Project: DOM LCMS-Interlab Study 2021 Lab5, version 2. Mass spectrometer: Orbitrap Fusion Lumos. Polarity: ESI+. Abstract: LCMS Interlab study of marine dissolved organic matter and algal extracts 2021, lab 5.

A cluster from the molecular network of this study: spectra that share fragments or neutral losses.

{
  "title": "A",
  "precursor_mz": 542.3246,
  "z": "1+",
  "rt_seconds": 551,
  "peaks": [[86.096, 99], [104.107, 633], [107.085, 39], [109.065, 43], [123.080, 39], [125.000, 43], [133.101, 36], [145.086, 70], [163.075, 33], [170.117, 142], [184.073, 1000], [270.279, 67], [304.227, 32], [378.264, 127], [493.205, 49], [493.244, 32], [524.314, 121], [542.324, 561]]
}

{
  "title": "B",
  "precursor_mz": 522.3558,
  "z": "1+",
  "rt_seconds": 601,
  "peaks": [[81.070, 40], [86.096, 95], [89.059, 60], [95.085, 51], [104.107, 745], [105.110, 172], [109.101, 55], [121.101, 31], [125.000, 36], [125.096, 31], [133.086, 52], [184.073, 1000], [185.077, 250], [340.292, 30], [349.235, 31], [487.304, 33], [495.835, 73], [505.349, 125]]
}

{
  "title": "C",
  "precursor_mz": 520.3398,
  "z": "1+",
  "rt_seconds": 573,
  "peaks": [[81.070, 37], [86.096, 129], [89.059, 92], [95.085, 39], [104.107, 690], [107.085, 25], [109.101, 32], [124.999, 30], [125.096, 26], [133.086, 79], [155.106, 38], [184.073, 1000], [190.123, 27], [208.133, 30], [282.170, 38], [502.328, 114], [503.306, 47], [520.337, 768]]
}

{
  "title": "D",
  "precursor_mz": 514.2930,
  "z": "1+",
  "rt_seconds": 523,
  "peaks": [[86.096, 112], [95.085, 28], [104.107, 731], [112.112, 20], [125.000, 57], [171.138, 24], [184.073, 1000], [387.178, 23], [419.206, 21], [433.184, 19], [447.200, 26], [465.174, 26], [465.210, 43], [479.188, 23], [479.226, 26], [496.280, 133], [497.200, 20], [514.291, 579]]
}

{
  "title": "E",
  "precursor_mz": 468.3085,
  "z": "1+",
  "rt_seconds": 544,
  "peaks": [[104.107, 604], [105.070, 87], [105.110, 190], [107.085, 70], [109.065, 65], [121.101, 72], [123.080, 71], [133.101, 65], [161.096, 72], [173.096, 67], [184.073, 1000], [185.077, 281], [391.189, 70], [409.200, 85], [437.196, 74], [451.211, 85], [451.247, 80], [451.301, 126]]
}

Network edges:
C = D +H6 (6.047)
B = C +H2 (2.016)
A = D +C2H4 (28.032)
B = E +C4H6 (54.047)

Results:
C: Peaks explained: 184.073 C5H15NO4P+, 104.107 C5H14NO+. lysophosphatidylcholine; LPC 18:2; C26H50NO7P; [M+H]+.
D: lysophosphatidylcholine; LPC 18:5; C26H44NO7P; [M+H]+.
B: Fragment formulas: 184.073 C5H15NO4P+, 109.101 C8H13+, 104.107 C5H14NO+, 86.096 C5H12N+. [M+H]+ of LPC 18:1, C26H52NO7P (rule-based lipid annotation).
A: lysophosphatidylcholine; LPC 20:5; C28H48NO7P; [M+H]+.
E: Level 3: LPC 14:0 | C22H46NO7P | [M+H]+.
